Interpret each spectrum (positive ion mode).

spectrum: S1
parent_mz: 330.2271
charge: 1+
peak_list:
  76.0760: 10  # C3H10NO+
  81.0701: 8  # C6H9+
  84.0809: 5  # C5H10N+
  95.0856: 2
  115.0390: 5  # C5H7O3+
  116.1070: 100  # C6H14NO+
  117.1107: 4
  123.1168: 28  # C9H15+
  142.1232: 4  # C8H16NO+
  330.2271: 44  # C17H32NO5+ (precursor)
-> Likely formula C17H31NO5 ([M+H]+, ion C17H32NO5+). (p = 0.97). RT = 2.6 min.
Structure candidates for C17H31NO5 [M+H]+, most likely first: COCCN1C(C)(C)CC(OC(=O)CCCC(=O)O)CC1(C)C (in silico): 0.09 | COCCN1C(C)(C)CC(OC(=O)CCC(=O)OC)CC1(C)C (in silico): 0.06 | something else: 0.85

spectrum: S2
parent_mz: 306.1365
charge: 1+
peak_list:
  81.0702: 9  # C6H9+
  91.9275: 10
  93.0699: 6  # C7H9+
  95.0855: 40  # C7H11+
  98.9758: 5
  109.1012: 18  # C8H13+
  113.0595: 9  # C6H9O2+
  116.9854: 6
  120.9953: 39  # C3H5O3S+
  123.1168: 39  # C9H15+
  135.8382: 5
  138.0221: 100  # C3H8NO3S+
  151.1120: 30  # C10H15O+
  158.9969: 12
  162.9915: 7
  169.1226: 11  # C10H17O2+
  177.0062: 5
  265.0268: 5
  271.2182: 6
-> The ion is C13H24NO5S+. (p = 0.97). RT = 2.6 min

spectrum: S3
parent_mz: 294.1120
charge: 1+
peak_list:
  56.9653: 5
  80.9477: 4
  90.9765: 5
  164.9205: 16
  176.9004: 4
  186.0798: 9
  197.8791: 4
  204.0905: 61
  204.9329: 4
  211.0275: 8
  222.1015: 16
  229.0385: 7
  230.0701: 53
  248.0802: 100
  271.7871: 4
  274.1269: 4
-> Not annotated. RT = 2.6 min

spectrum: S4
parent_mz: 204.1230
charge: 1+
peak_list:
  60.0448: 62  # C2H6NO+
  71.0494: 6  # C4H7O+
  79.0544: 2
  81.0701: 4
  84.9598: 9
  85.0285: 10  # C4H5O2+
  85.0652: 3
  86.0965: 100  # C5H12N+
  102.0551: 3
  102.9700: 2
  107.0852: 4
  121.1010: 6
  123.0803: 3
  125.0961: 6  # C8H13O+
  129.1389: 2
  132.1016: 4
  139.9823: 12
  143.1070: 7  # C8H15O2+
  145.0493: 2
  146.0602: 2
  149.0960: 2
  158.1177: 68  # C8H16NO2+
  163.0025: 8
  163.9400: 3
  167.1067: 3
-> The ion is C9H18NO4+. (p = 1.00). RT = 2.6 min

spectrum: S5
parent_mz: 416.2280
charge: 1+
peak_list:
  58.0657: 3
  81.0700: 16  # C6H9+
  84.0811: 13  # C5H10N+
  95.0851: 2
  99.0441: 4  # C5H7O2+
  102.0917: 10  # C5H12NO+
  115.0392: 12  # C5H7O3+
  123.1168: 49  # C9H15+
  145.0499: 20  # C6H9O4+
  159.0654: 25  # C7H11O4+
  162.0761: 4  # C6H12NO4+
  202.1074: 100  # C9H16NO4+
  203.1112: 4
  216.1232: 83  # C10H18NO4+
  216.1440: 3
  217.1263: 8
  228.1231: 3
  274.8180: 2
  409.3118: 2
  416.2283: 59  # C20H34NO8+ (precursor)
-> Likely formula C20H33NO8 ([M+H]+, ion C20H34NO8+). (p = 0.95). RT = 2.7 min

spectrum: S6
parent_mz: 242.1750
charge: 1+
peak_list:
  100.0757: 14  # C5H10NO+
  102.0915: 8  # C5H12NO+
  128.0706: 100  # C6H10NO2+
  242.1749: 7  # C13H24NO3+ (precursor)
-> The ion is C13H24NO3+. (p = 0.94). RT = 2.7 min

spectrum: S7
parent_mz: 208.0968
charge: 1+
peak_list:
  84.9598: 13
  102.9702: 3
  120.0807: 100  # C8H10N+ phenylalanine immonium
  121.0841: 4
  143.9968: 6
  149.0597: 3  # C9H9O2+ (piece *C(Cc1ccccc1)C(=O)O)
  162.0914: 11  # C10H12NO+
  166.0863: 24  # C9H12NO2+
-> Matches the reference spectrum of N-acetylphenylalanine. Formula C11H13NO3, ion [M+H]+, structure CC(=O)NC(Cc1ccccc1)C(=O)O. RT = 2.7 min

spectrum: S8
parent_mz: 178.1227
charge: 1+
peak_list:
  56.9651: 2
  58.0656: 14  # C3H8N+
  59.0734: 2
  88.0218: 10
  91.0543: 13  # C7H7+
  96.8812: 1
  105.0701: 10  # C8H9+
  119.0492: 46  # C8H7O+
  120.0523: 2
  128.9508: 1
  131.9743: 5
  132.9694: 1
  133.1009: 1
  143.0849: 2  # C11H11+
  154.9421: 1
  155.9744: 3
  161.1881: 2
  172.9531: 5
  178.1227: 100  # C11H16NO+ (precursor)
-> The ion is C11H16NO+. (p = 1.00). RT = 2.7 min.
Structure candidates for C11H16NO [M]+, most likely first: (3-formylphenyl)methyl-trimethylazanium, C[N+](C)(C)Cc1cccc(C=O)c1: 0.34 | (2-formylphenyl)methyl-trimethylazanium, C[N+](C)(C)Cc1ccccc1C=O: 0.27 | trimethyl(phenacyl)azanium, C[N+](C)(C)CC(=O)c1ccccc1: 0.16 | (4-formylphenyl)methyl-trimethylazanium, C[N+](C)(C)Cc1ccc(C=O)cc1: 0.04 | something else: 0.19

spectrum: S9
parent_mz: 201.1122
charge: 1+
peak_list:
  55.0185: 2
  67.0547: 7  # C5H7+
  69.0339: 6  # C4H5O+
  91.0541: 15  # C7H7+
  93.0699: 13  # C7H9+
  95.0856: 33  # C7H11+
  101.0232: 10  # C4H5O3+
  109.1012: 22  # C8H13+
  119.0856: 91  # C9H11+
  120.0892: 2
  128.9509: 8
  131.9743: 15
  132.9695: 4
  135.9451: 2
  137.0962: 100  # C9H13O+
  146.9613: 8
  147.0807: 12  # C10H11O+
  149.9848: 5
  150.9798: 4
  155.1066: 10  # C9H15O2+
  155.9753: 5
  159.9695: 5
  165.0911: 22  # C10H13O2+
  177.9567: 5
  177.9799: 8
  178.9764: 2
  183.1017: 7  # C10H15O3+
  201.1120: 22  # C10H17O4+ (precursor)
-> The ion is C10H17O4+. Possibly formed in the source. (p = 1.00). RT = 2.8 min

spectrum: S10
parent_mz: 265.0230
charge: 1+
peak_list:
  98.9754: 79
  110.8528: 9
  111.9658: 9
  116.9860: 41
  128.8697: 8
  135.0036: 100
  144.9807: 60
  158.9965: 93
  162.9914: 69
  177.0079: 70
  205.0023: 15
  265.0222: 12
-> No confident match or formula. RT = 2.8 min

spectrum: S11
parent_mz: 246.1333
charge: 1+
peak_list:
  65.0718: 2
  71.0859: 19
  84.0445: 44  # C4H6NO+
  84.9598: 3
  86.0966: 12
  99.0807: 17  # C6H11O+ (piece *C(=O)CCCCC)
  102.0549: 35  # C4H8NO2+
  109.1003: 3
  130.0499: 100  # C5H8NO3+
  131.0536: 3
  148.0604: 92  # C5H10NO4+ (piece *NC(CCC(=O)O)C(=O)O)
  225.1368: 3
  240.9082: 3
  246.1329: 5  # C11H20NO5+ (precursor)
-> [M+H]+, C11H19NO5, CCCCCC(=O)NC(CCC(=O)O)C(=O)O, Glu-C6:0 [level 2] Stereochemistry is not determined. RT = 2.8 min

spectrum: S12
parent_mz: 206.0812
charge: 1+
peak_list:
  116.0523: 3
  118.0651: 88  # C8H8N+ (piece *c1c[nH]c2ccccc12)
  130.0652: 70  # C9H8N+ indolylmethyl (quinolinium)
  131.0726: 4
  132.0809: 20  # C9H10N+ (piece *Cc1c[nH]c2ccccc12)
  142.0650: 3  # C10H8N+
  144.0808: 18  # C10H10N+
  146.0601: 73  # C9H8NO+
  147.0634: 3
  160.0758: 100  # C10H10NO+
  161.0792: 6
  170.0601: 37  # C11H8NO+
  188.0706: 95  # C11H10NO2+
  189.0738: 5
  206.0813: 58  # C11H12NO3+ (precursor)
-> Indolelactic acid, C11H11NO3, [M+H]+, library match (level 2). SMILES O=C(O)C(O)Cc1c[nH]c2ccccc12. RT = 2.8 min

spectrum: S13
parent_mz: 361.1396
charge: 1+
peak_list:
  178.0868: 9  # C10H12NO2+
  185.1072: 5  # C12H13N2+
  199.1234: 9  # C13H15N2+
  200.0945: 11  # C12H12N2O+•
  213.1021: 7  # C13H13N2O+
  227.1184: 14  # C14H15N2O+
  228.0886: 2
  241.0972: 5  # C14H13N2O2+
  255.1128: 43  # C15H15N2O2+
  256.1160: 6
  271.1078: 4
  273.1232: 100  # C15H17N2O3+
  274.1265: 8
  283.1075: 41  # C16H15N2O3+
  284.1122: 4
  301.1178: 50  # C16H17N2O4+
  302.1213: 7
  315.1336: 12  # C17H19N2O4+
  333.1449: 20  # C17H21N2O5+
  343.1293: 15  # C18H19N2O5+
  361.1394: 37  # C18H21N2O6+ (precursor)
-> Likely formula C18H20N2O6 ([M+H]+, ion C18H21N2O6+). (p = 0.97). RT = 2.9 min.
Structure candidates for C18H20N2O6 [M+H]+, most likely first: CC1=C(CCC(=O)O)C(=Cc2[nH]c(C=O)c(C)c2CCC(=O)O)NC1=O (in silico): 0.09 | Cc1c(-c2[nH]c(C=O)c(CCC(=O)O)c2C)[nH]c(C=O)c1CCC(=O)O (in silico): 0.03 | Cc1c(C=O)[nH]c(-c2[nH]c(C=O)c(C)c2CCC(=O)O)c1CCC(=O)O (in silico): 0.03 | something else: 0.85

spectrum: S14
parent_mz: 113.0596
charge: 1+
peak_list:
  60.9581: 2
  69.0338: 72  # C4H5O+
  70.0371: 1
  70.0655: 3
  72.9374: 24
  81.0145: 2
  89.0019: 4
  90.0007: 2
  90.0196: 2
  90.9477: 12
  96.0807: 10
  98.0072: 4
  108.9582: 3
  113.0597: 100  # C6H9O2+ (precursor)
-> The ion is C6H9O2+. (p = 0.98). RT = 2.9 min.
Structure candidates for C6H10O3 [M+H-H2O]+, most likely first: (Hydroxyethyl)methacrylate, C=C(C)C(=O)OCCO: 0.46 | something else: 0.54

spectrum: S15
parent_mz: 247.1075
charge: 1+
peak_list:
  118.0652: 2  # C8H8N+ (piece *c1c[nH]c2ccccc12)
  130.0651: 31  # C9H8N+ indolylmethyl (quinolinium)
  132.0806: 9  # C9H10N+ (piece *Cc1c[nH]c2ccccc12)
  144.0812: 3  # C10H10N+
  146.0600: 23  # C9H8NO+
  159.0917: 90  # C10H11N2+ tryptophan immonium
  160.0761: 3  # C10H10NO+
  160.0950: 5
  169.0759: 3  # C11H9N2+
  170.0600: 12  # C11H8NO+
  183.0920: 2  # C12H11N2+
  184.0756: 4  # C12H10NO+
  187.0864: 12  # C11H11N2O+
  188.0705: 100  # C11H10NO2+ (piece *C(Cc1c[nH]c2ccccc12)C(=O)O)
  189.0738: 7
  201.1021: 68  # C12H13N2O+
  202.1059: 5
  205.0972: 17  # C11H13N2O2+
  211.0871: 2  # C13H11N2O+
  229.0971: 6  # C13H13N2O2+
  247.1087: 3  # C13H15N2O3+ (precursor)
-> [M+H]+ of N-Acetyltryptophan (C13H14N2O3); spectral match. CC(=O)NC(Cc1c[nH]c2ccccc12)C(=O)O Stereochemistry is not determined. RT = 2.9 min

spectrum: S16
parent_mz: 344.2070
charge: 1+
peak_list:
  60.0812: 26  # C3H10N+
  67.0545: 2
  85.0285: 71  # C4H5O2+
  86.0322: 2
  89.0595: 7  # C4H9O2+
  91.0540: 8  # C7H7+
  95.0855: 16  # C7H11+
  105.0325: 1
  105.0697: 2
  119.0855: 70  # C9H11+
  121.1010: 3  # C9H13+
  123.0804: 2
  137.0960: 49  # C9H13O+
  138.1004: 2
  144.1018: 9  # C7H14NO2+
  147.0805: 29  # C10H11O+
  165.0910: 38  # C10H13O2+
  166.0946: 2
  183.1014: 9  # C10H15O3+
  204.9324: 2
  208.0362: 2
  232.9276: 6
  239.1277: 8  # C13H19O4+
  250.9389: 2
  259.0755: 2
  267.1225: 13  # C14H19O5+
  285.1332: 2
  344.2067: 100  # C17H30NO6+ (precursor)
-> acylcarnitine; CAR 10:2;O2; C17H29NO6; [M+H]+. RT = 3.0 min

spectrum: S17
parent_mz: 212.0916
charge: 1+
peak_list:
  55.0183: 4  # C3H3O+
  56.9651: 2
  68.0138: 2
  82.9447: 4
  83.0217: 17
  84.9598: 4
  88.0758: 3
  88.9526: 19
  89.0596: 12  # C4H9O2+
  91.0541: 11  # C7H7+
  93.0699: 3
  107.0853: 2
  124.0757: 57  # C7H10NO+
  138.0911: 11  # C8H12NO+
  143.9965: 3
  147.9896: 5
  150.0915: 13  # C9H12NO+
  152.0706: 34  # C8H10NO2+
  166.0863: 100  # C9H12NO2+
  166.1227: 4
  166.1584: 2
  167.0896: 3
  184.0970: 37  # C9H14NO3+
  194.0811: 24  # C10H12NO3+
  195.1211: 3
  212.0917: 48  # C10H14NO4+ (precursor)
-> Likely formula C10H13NO4 ([M+H]+, ion C10H14NO4+). (p = 0.84). RT = 3.0 min

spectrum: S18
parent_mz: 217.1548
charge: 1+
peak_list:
  55.0548: 39  # C4H7+
  60.0449: 43  # C2H6NO+
  61.0401: 12
  67.0544: 8  # C5H7+
  71.0859: 13  # C5H11+
  74.0603: 11  # C3H8NO+
  76.0396: 88  # C2H6NO2+
  80.9481: 17
  81.0702: 10  # C6H9+
  83.0495: 12  # C5H7O+
  85.0398: 81  # C3H5N2O+
  87.0553: 41  # C3H7N2O+
  95.0862: 9  # C7H11+
  97.1014: 40  # C7H13+
  99.0802: 11  # C6H11O+
  107.0858: 12  # C8H11+
  111.0443: 34  # C6H7O2+
  114.1279: 18  # C7H16N+
  125.0962: 50  # C8H13O+
  139.1115: 9  # C9H15O+
  142.1225: 81  # C8H16NO+
  155.0702: 40
  157.0266: 20
  157.1234: 14
  173.0813: 36
  176.9719: 15
  194.9436: 19
  217.1543: 100  # C10H21N2O3+ (precursor)
-> The ion is C10H21N2O3+. Likely class: Carboxylic acids and derivatives. (p = 0.97). RT = 3.0 min

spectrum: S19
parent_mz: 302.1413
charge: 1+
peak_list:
  81.0699: 11  # C6H9+
  83.0494: 4
  91.0543: 10  # C7H7+
  105.0697: 12  # C8H9+
  107.0490: 16  # C7H7O+
  113.0596: 6  # C6H9O2+
  117.0702: 5  # C9H9+
  119.0855: 41  # C9H11+
  121.0285: 6  # C7H5O2+
  129.0700: 6  # C10H9+
  133.1010: 24  # C10H13+
  143.0856: 20  # C11H11+
  145.0647: 3
  147.0805: 47  # C10H11O+
  161.0961: 100  # C11H13O+
  163.0754: 5  # C10H11O2+
  165.0922: 4
  171.0809: 14  # C12H11O+
  179.1060: 19  # C11H15O2+
  189.0909: 60  # C12H13O2+
  190.0935: 4
  197.0618: 5
  207.1013: 61  # C12H15O3+
  225.1125: 41  # C12H17O4+
  237.9081: 4
  267.1043: 6  # C14H19O3S+
  285.1147: 40  # C14H21O4S+
  302.1413: 5  # C14H24NO4S+ (precursor)
-> The ion is C14H24NO4S+. (p = 0.92). RT = 3.0 min

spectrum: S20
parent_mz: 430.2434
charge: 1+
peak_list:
  81.0700: 8  # C6H9+
  84.0808: 6  # C5H10N+
  99.0439: 5  # C5H7O2+
  102.0913: 8  # C5H12NO+
  115.0389: 11  # C5H7O3+
  123.1167: 26  # C9H15+
  159.0652: 26  # C7H11O4+
  176.0915: 4  # C7H14NO4+
  216.1231: 100  # C10H18NO4+
  217.1265: 5
  242.1384: 4  # C12H20NO4+
  430.2433: 27  # C21H36NO8+ (precursor)
-> The ion is C21H36NO8+. Likely class: Carboxylic acids and derivatives. (p = 0.99). RT = 3.1 min

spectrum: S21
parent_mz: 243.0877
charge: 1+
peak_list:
  119.0854: 2
  147.0802: 1
  161.0961: 2
  165.0907: 1
  172.0871: 17  # C10H10N3+
  174.1027: 1
  183.1011: 1
  189.0910: 1
  190.0965: 1
  197.0116: 1
  198.0663: 2  # C11H8N3O+
  200.0822: 3  # C11H10N3O+
  216.0771: 16  # C11H10N3O2+
  217.0804: 1
  218.0923: 1
  243.0877: 100  # C12H11N4O2+ (precursor)
-> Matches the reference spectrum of lumichrome. Formula C12H10N4O2, ion [M+H]+, structure Cc1cc2nc3nc(O)nc(O)c3nc2cc1C. Stereochemistry is not determined. RT = 3.2 min

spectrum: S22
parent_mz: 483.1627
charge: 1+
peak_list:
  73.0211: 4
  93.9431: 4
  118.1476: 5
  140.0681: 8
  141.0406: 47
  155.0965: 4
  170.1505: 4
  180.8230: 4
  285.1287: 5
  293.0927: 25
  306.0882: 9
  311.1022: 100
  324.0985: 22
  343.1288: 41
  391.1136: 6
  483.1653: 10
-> Unknown. RT = 3.3 min
